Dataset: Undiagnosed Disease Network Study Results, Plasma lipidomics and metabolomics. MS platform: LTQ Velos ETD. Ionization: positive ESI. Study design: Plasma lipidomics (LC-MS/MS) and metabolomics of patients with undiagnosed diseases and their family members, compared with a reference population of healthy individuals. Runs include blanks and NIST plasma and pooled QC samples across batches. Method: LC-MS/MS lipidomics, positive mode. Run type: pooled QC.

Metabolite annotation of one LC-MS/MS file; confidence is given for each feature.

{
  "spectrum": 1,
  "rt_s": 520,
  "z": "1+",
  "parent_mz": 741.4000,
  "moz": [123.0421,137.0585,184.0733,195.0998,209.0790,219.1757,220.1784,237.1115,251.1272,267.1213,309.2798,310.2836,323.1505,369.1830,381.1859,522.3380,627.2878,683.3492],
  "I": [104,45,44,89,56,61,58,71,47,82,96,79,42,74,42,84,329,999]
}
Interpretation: Ion C39H50FN10O4+; neutral C39H49FN10O4, RDBE 20; structure open.
Peak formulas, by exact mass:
- 683.3492: C37H44FN8O4+
- 310.2836: C11H33FN9+
- 309.2798: C20H37O2+
- 184.0733: C4H11FN3O4+

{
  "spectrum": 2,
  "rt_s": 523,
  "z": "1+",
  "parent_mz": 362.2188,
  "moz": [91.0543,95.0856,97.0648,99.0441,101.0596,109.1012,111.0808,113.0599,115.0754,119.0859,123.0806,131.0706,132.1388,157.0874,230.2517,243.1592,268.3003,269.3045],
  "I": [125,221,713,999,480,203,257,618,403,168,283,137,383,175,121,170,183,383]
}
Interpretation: Ion formula C17H32NO7+; adduct and structure open.
Peak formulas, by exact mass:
- 243.1592: C13H23O4+
- 131.0706: C6H11O3+
- 123.0806: C8H11O+
- 119.0859: C9H11+
- 115.0754: C6H11O2+
- 113.0599: C6H9O2+
- 111.0808: C7H11O+
- 109.1012: C8H13+
- 101.0596: C5H9O2+
- 99.0441: C5H7O2+
- 97.0648: C6H9O+
- 95.0856: C7H11+
- 91.0543: C7H7+

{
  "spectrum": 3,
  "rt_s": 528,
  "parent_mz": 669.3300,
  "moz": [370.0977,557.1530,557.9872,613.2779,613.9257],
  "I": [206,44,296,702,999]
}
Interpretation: No annotation.

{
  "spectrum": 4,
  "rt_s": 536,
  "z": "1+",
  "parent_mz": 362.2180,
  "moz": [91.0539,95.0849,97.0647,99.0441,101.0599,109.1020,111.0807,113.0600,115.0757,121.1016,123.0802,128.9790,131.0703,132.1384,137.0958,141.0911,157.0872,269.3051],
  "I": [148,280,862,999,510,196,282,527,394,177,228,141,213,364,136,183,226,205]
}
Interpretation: Ion formula C17H32NO7+; adduct and structure open.
Peak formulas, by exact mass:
- 141.0911: C8H13O2+
- 137.0958: C9H13O+
- 131.0703: C6H11O3+
- 123.0802: C8H11O+
- 121.1016: C9H13+
- 115.0757: C6H11O2+
- 113.0600: C6H9O2+
- 111.0807: C7H11O+
- 109.1020: C8H13+
- 101.0599: C5H9O2+
- 99.0441: C5H7O2+
- 97.0647: C6H9O+
- 95.0849: C7H11+
- 91.0539: C7H7+

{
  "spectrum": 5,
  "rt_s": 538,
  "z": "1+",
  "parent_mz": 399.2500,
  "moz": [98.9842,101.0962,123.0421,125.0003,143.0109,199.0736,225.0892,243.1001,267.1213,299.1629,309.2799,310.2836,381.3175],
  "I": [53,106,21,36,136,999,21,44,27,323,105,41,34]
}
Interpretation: [M+H]+ of C18H39O7P. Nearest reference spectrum Tri(butoxyethyl)phosphate, CCCCOCCOP(=O)(OCCOCCCC)OCCOCCCC; the fit is partial, so an isomer is as likely.
Peak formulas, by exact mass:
- 299.1629: C12H28O6P+
- 243.1001: C8H20O6P+
- 225.0892: C8H18O5P+
- 199.0736: C6H16O5P+
- 143.0109: C2H8O5P+
- 125.0003: C2H6O4P+
- 101.0962: C6H13O+
- 98.9842: H4O4P+

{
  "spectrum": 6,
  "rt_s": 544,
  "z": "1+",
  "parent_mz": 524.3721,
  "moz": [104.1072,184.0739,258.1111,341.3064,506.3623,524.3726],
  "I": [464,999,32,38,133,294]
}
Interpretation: Lipid: LPC 18:0 (C26H54NO7P, [M+H]+).
Peak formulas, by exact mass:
- 524.3726: C26H55NO7P+ precursor
- 506.3623: C26H53NO6P+
- 184.0739: C5H15NO4P+
- 104.1072: C5H14NO+

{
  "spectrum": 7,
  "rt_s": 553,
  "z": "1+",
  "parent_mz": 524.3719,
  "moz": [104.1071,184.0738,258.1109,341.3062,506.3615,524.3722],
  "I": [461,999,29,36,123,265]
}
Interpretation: [M+H]+ of LPC 18:0, C26H54NO7P (rule-based lipid annotation).
Peak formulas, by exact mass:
- 524.3722: C26H55NO7P+ precursor
- 506.3615: C26H53NO6P+
- 184.0738: C5H15NO4P+
- 104.1071: C5H14NO+

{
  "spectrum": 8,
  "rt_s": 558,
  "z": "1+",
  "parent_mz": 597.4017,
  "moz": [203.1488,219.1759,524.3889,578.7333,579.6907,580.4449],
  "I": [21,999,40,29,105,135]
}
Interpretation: Unknown.

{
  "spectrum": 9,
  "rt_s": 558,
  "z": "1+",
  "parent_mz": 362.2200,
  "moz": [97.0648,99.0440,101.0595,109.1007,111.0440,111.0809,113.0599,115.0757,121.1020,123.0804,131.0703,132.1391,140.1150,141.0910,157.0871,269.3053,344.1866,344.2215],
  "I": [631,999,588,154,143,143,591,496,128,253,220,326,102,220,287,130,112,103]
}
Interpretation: Ion formula C17H32NO7+; adduct and structure open.
Peak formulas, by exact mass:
- 157.0871: C8H13O3+
- 141.0910: C8H13O2+
- 131.0703: C6H11O3+
- 123.0804: C8H11O+
- 121.1020: C9H13+
- 115.0757: C6H11O2+
- 113.0599: C6H9O2+
- 111.0809: C7H11O+
- 111.0440: C6H7O2+
- 109.1007: C8H13+
- 101.0595: C5H9O2+
- 99.0440: C5H7O2+
- 97.0648: C6H9O+

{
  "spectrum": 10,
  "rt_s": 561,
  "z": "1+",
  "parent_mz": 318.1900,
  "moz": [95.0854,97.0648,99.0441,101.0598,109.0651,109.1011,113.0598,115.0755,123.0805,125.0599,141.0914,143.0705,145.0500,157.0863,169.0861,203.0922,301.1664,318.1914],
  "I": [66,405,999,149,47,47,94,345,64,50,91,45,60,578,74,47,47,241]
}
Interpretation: C15H28NO6+; most likely C15H24O6 as [M+NH4]+. No structure assigned.
Peak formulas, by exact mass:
- 318.1914: C15H28NO6+ precursor
- 301.1664: C15H25O6+
- 203.0922: C9H15O5+
- 169.0861: C9H13O3+
- 157.0863: C8H13O3+
- 145.0500: C6H9O4+
- 143.0705: C7H11O3+
- 141.0914: C8H13O2+
- 125.0599: C7H9O2+
- 123.0805: C8H11O+
- 115.0755: C6H11O2+
- 113.0598: C6H9O2+
- 109.1011: C8H13+
- 109.0651: C7H9O+
- 101.0598: C5H9O2+
- 99.0441: C5H7O2+
- 97.0648: C6H9O+
- 95.0854: C7H11+

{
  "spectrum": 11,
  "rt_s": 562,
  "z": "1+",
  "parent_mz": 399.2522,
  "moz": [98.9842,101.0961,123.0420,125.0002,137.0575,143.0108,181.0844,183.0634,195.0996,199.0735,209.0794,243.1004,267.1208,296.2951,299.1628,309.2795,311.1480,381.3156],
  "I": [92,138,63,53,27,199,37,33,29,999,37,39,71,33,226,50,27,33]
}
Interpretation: Level 3: C18H39O7P | [M+H]+ | Tri(butoxyethyl)phosphate or isomer | O(CCCC)CCOP(=O)(OCCOCCCC)OCCOCCCC.
Peak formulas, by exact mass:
- 299.1628: C12H28O6P+
- 243.1004: C8H20O6P+
- 199.0735: C6H16O5P+
- 143.0108: C2H8O5P+
- 125.0002: C2H6O4P+
- 101.0961: C6H13O+
- 98.9842: H4O4P+

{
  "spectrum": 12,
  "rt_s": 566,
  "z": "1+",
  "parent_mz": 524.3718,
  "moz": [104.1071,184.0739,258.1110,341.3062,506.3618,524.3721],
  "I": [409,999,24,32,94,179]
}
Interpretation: Fragments are those of a lysophosphatidylcholine. Mass fits LPC 18:0, C26H54NO7P, as [M+H]+.
Peak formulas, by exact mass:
- 524.3721: C26H55NO7P+ precursor
- 506.3618: C26H53NO6P+
- 184.0739: C5H15NO4P+
- 104.1071: C5H14NO+

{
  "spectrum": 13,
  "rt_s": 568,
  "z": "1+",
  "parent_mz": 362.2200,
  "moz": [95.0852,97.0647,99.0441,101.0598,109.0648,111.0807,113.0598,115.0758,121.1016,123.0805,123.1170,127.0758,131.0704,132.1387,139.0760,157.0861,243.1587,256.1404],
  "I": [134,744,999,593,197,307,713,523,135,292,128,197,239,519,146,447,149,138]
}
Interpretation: Ion formula C17H32NO7+; adduct and structure open.
Peak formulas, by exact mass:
- 256.1404: C9H22NO7+
- 243.1587: C13H23O4+
- 157.0861: C8H13O3+
- 139.0760: C8H11O2+
- 131.0704: C6H11O3+
- 127.0758: C7H11O2+
- 123.1170: C9H15+
- 123.0805: C8H11O+
- 121.1016: C9H13+
- 115.0758: C6H11O2+
- 113.0598: C6H9O2+
- 111.0807: C7H11O+
- 109.0648: C7H9O+
- 101.0598: C5H9O2+
- 99.0441: C5H7O2+
- 97.0647: C6H9O+
- 95.0852: C7H11+

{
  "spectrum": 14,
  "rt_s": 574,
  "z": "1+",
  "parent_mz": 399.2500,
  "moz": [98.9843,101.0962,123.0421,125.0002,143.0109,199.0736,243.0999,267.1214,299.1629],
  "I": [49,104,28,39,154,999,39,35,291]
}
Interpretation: Neutral formula C18H39O7P ([M+H]+); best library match Tri(butoxyethyl)phosphate, SMILES CCCCOCCOP(=O)(OCCOCCCC)OCCOCCCC.
Peak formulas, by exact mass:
- 299.1629: C12H28O6P+
- 243.0999: C8H20O6P+
- 199.0736: C6H16O5P+
- 143.0109: C2H8O5P+
- 125.0002: C2H6O4P+
- 101.0962: C6H13O+
- 98.9843: H4O4P+

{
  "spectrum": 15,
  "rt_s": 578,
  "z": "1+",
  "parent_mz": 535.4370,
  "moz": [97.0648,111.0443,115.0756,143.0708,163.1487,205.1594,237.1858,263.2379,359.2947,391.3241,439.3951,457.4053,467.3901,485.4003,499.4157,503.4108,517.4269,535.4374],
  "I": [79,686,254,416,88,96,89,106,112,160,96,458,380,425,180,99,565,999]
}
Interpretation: Ion formula probably C33H59O5+.
Peak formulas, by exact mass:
- 535.4374: C33H59O5+ precursor
- 517.4269: C33H57O4+
- 503.4108: C32H55O4+
- 499.4157: C33H55O3+
- 485.4003: C32H53O3+
- 467.3901: C32H51O2+
- 457.4053: C31H53O2+
- 439.3951: C31H51O+
- 359.2947: C24H39O2+
- 263.2379: C18H31O+
- 237.1858: C15H25O2+
- 205.1594: C14H21O+
- 163.1487: C12H19+
- 143.0708: C7H11O3+
- 115.0756: C6H11O2+
- 111.0443: C6H7O2+
- 97.0648: C6H9O+

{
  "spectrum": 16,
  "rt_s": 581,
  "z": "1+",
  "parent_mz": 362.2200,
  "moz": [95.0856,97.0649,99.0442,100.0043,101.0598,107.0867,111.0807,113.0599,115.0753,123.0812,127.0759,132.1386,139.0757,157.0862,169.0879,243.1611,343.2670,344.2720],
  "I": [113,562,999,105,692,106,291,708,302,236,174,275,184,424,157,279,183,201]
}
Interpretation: Ion formula C17H32NO7+; adduct and structure open.
Peak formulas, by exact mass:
- 243.1611: C16H21NO+•
- 157.0862: C8H13O3+
- 139.0757: C8H11O2+
- 127.0759: C7H11O2+
- 123.0812: C8H11O+
- 115.0753: C6H11O2+
- 113.0599: C6H9O2+
- 111.0807: C7H11O+
- 107.0867: C8H11+
- 101.0598: C5H9O2+
- 99.0442: C5H7O2+
- 97.0649: C6H9O+
- 95.0856: C7H11+

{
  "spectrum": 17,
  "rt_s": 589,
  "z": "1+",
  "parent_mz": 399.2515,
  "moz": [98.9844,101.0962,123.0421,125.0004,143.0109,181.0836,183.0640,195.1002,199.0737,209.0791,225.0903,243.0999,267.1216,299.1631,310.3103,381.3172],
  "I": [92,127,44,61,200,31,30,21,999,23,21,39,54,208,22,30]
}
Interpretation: Tentative: Tri(butoxyethyl)phosphate (C18H39O7P, [M+H]+), CCCCOCCOP(=O)(OCCOCCCC)OCCOCCCC, or a close isomer.
Peak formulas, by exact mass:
- 299.1631: C12H28O6P+
- 243.0999: C8H20O6P+
- 225.0903: C8H18O5P+
- 199.0737: C6H16O5P+
- 143.0109: C2H8O5P+
- 125.0004: C2H6O4P+
- 101.0962: C6H13O+
- 98.9844: H4O4P+

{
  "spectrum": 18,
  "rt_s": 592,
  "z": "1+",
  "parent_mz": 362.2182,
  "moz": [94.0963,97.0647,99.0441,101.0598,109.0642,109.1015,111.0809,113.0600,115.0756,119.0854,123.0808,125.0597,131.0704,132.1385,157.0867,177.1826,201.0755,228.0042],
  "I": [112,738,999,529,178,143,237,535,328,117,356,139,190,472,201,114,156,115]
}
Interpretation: Ion formula C17H32NO7+; adduct and structure open.
Peak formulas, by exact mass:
- 201.0755: C9H13O5+
- 157.0867: C8H13O3+
- 131.0704: C6H11O3+
- 125.0597: C7H9O2+
- 123.0808: C8H11O+
- 119.0854: C9H11+
- 115.0756: C6H11O2+
- 113.0600: C6H9O2+
- 111.0809: C7H11O+
- 109.1015: C8H13+
- 109.0642: C7H9O+
- 101.0598: C5H9O2+
- 99.0441: C5H7O2+
- 97.0647: C6H9O+

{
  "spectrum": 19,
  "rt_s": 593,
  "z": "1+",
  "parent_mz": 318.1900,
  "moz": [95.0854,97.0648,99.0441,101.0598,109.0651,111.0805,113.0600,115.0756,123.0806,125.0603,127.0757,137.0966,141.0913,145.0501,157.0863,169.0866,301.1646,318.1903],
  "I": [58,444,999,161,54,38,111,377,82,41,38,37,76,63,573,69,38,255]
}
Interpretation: C15H28NO6+; most likely C15H24O6 as [M+NH4]+. No structure assigned.
Peak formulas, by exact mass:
- 318.1903: C15H28NO6+ precursor
- 169.0866: C9H13O3+
- 157.0863: C8H13O3+
- 145.0501: C6H9O4+
- 141.0913: C8H13O2+
- 125.0603: C7H9O2+
- 123.0806: C8H11O+
- 115.0756: C6H11O2+
- 113.0600: C6H9O2+
- 109.0651: C7H9O+
- 101.0598: C5H9O2+
- 99.0441: C5H7O2+
- 97.0648: C6H9O+
- 95.0854: C7H11+

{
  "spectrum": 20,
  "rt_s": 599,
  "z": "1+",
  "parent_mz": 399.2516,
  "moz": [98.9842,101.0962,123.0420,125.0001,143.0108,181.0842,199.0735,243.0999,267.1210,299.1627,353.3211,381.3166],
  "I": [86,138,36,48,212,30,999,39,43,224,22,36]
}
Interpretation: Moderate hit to Tri(butoxyethyl)phosphate, CCCCOCCOP(=O)(OCCOCCCC)OCCOCCCC; C18H39O7P as [M+H]+. The formula is firmer than the structure.
Peak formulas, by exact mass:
- 299.1627: C12H28O6P+
- 243.0999: C8H20O6P+
- 199.0735: C6H16O5P+
- 143.0108: C2H8O5P+
- 125.0001: C2H6O4P+
- 101.0962: C6H13O+
- 98.9842: H4O4P+

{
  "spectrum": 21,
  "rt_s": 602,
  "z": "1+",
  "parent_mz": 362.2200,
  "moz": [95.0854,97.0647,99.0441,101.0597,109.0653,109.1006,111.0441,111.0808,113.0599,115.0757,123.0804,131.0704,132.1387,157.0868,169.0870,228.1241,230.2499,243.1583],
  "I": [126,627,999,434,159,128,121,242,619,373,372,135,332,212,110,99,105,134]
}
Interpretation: Ion formula C17H32NO7+; adduct and structure open.
Peak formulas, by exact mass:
- 243.1583: C13H23O4+
- 228.1241: C11H18NO4+
- 169.0870: C9H13O3+
- 157.0868: C8H13O3+
- 131.0704: C6H11O3+
- 123.0804: C8H11O+
- 115.0757: C6H11O2+
- 113.0599: C6H9O2+
- 111.0808: C7H11O+
- 111.0441: C6H7O2+
- 109.1006: C8H13+
- 109.0653: C7H9O+
- 101.0597: C5H9O2+
- 99.0441: C5H7O2+
- 97.0647: C6H9O+
- 95.0854: C7H11+

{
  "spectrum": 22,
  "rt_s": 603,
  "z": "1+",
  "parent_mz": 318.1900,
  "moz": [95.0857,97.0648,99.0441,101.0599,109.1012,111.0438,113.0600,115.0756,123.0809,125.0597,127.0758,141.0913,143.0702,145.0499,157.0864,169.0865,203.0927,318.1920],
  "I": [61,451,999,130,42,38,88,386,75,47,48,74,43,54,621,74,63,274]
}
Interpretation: C15H28NO6+; most likely C15H24O6 as [M+NH4]+. No structure assigned.
Peak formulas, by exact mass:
- 318.1920: C15H28NO6+ precursor
- 203.0927: C9H15O5+
- 169.0865: C9H13O3+
- 157.0864: C8H13O3+
- 145.0499: C6H9O4+
- 143.0702: C7H11O3+
- 141.0913: C8H13O2+
- 127.0758: C7H11O2+
- 125.0597: C7H9O2+
- 123.0809: C8H11O+
- 115.0756: C6H11O2+
- 113.0600: C6H9O2+
- 109.1012: C8H13+
- 101.0599: C5H9O2+
- 99.0441: C5H7O2+
- 97.0648: C6H9O+
- 95.0857: C7H11+

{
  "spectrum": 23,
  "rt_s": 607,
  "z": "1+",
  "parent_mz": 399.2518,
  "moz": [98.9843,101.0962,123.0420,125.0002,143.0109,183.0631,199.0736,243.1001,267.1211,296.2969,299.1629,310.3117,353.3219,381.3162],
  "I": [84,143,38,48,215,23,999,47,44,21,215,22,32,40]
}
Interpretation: Level 3: C18H39O7P | [M+H]+ | Tri(butoxyethyl)phosphate or isomer | CCCCOCCOP(=O)(OCCOCCCC)OCCOCCCC.
Peak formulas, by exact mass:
- 299.1629: C12H28O6P+
- 243.1001: C8H20O6P+
- 199.0736: C6H16O5P+
- 143.0109: C2H8O5P+
- 125.0002: C2H6O4P+
- 101.0962: C6H13O+
- 98.9843: H4O4P+

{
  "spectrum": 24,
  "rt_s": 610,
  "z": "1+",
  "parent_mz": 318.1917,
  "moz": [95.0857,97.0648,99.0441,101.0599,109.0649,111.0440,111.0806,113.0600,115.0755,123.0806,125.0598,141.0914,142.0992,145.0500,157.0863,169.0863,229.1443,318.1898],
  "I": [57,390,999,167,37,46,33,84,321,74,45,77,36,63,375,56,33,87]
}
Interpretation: C15H28NO6+; most likely C15H24O6 as [M+NH4]+. No structure assigned.
Peak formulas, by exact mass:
- 318.1898: C15H28NO6+ precursor
- 169.0863: C9H13O3+
- 157.0863: C8H13O3+
- 145.0500: C6H9O4+
- 141.0914: C8H13O2+
- 125.0598: C7H9O2+
- 123.0806: C8H11O+
- 115.0755: C6H11O2+
- 113.0600: C6H9O2+
- 111.0440: C6H7O2+
- 101.0599: C5H9O2+
- 99.0441: C5H7O2+
- 97.0648: C6H9O+
- 95.0857: C7H11+

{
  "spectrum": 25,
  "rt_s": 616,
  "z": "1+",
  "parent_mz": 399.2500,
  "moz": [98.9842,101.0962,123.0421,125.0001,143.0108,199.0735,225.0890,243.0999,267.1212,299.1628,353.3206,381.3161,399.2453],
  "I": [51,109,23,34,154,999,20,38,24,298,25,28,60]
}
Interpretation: Tri(butoxyethyl)phosphate, C18H39O7P, [M+H]+, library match (level 2). SMILES CCCCOCCOP(=O)(OCCOCCCC)OCCOCCCC.
Peak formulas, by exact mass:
- 299.1628: C12H28O6P+
- 243.0999: C8H20O6P+
- 225.0890: C8H18O5P+
- 199.0735: C6H16O5P+
- 143.0108: C2H8O5P+
- 125.0001: C2H6O4P+
- 101.0962: C6H13O+
- 98.9842: H4O4P+

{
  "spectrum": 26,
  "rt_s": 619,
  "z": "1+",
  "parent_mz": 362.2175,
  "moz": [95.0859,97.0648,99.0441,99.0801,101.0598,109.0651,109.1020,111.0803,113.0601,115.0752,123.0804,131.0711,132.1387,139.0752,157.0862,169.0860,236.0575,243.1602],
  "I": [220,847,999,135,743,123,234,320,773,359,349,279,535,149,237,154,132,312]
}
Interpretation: Ion formula C17H32NO7+; adduct and structure open.
Peak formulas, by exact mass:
- 243.1602: C13H23O4+
- 169.0860: C9H13O3+
- 157.0862: C8H13O3+
- 139.0752: C8H11O2+
- 131.0711: C6H11O3+
- 123.0804: C8H11O+
- 115.0752: C6H11O2+
- 113.0601: C6H9O2+
- 111.0803: C7H11O+
- 109.1020: C8H13+
- 109.0651: C7H9O+
- 101.0598: C5H9O2+
- 99.0801: C6H11O+
- 99.0441: C5H7O2+
- 97.0648: C6H9O+
- 95.0859: C7H11+

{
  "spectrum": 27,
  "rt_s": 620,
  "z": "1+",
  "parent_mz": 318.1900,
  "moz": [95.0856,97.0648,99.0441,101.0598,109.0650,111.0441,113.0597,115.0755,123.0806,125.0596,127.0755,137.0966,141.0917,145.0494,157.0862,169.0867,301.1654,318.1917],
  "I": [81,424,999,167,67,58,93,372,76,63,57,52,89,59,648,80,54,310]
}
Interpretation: C15H28NO6+; most likely C15H24O6 as [M+NH4]+. No structure assigned.
Peak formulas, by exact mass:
- 318.1917: C15H28NO6+ precursor
- 301.1654: C15H25O6+
- 169.0867: C9H13O3+
- 157.0862: C8H13O3+
- 145.0494: C6H9O4+
- 141.0917: C8H13O2+
- 137.0966: C9H13O+
- 127.0755: C7H11O2+
- 125.0596: C7H9O2+
- 123.0806: C8H11O+
- 115.0755: C6H11O2+
- 113.0597: C6H9O2+
- 111.0441: C6H7O2+
- 109.0650: C7H9O+
- 101.0598: C5H9O2+
- 99.0441: C5H7O2+
- 97.0648: C6H9O+
- 95.0856: C7H11+

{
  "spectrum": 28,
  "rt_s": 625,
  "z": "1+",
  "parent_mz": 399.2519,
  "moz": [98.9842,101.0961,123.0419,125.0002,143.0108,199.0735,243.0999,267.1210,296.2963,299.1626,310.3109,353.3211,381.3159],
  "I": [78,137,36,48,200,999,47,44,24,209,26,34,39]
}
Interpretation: [M+H]+ of C18H39O7P. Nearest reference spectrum Tri(butoxyethyl)phosphate, O(CCCC)CCOP(=O)(OCCOCCCC)OCCOCCCC; the fit is partial, so an isomer is as likely.
Peak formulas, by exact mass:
- 299.1626: C12H28O6P+
- 243.0999: C8H20O6P+
- 199.0735: C6H16O5P+
- 143.0108: C2H8O5P+
- 125.0002: C2H6O4P+
- 101.0961: C6H13O+
- 98.9842: H4O4P+

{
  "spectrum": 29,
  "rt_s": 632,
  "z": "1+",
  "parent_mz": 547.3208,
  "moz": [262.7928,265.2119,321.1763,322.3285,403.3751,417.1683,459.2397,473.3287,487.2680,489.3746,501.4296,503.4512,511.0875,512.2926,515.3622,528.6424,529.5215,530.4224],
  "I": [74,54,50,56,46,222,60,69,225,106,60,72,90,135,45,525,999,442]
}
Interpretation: Unassigned.
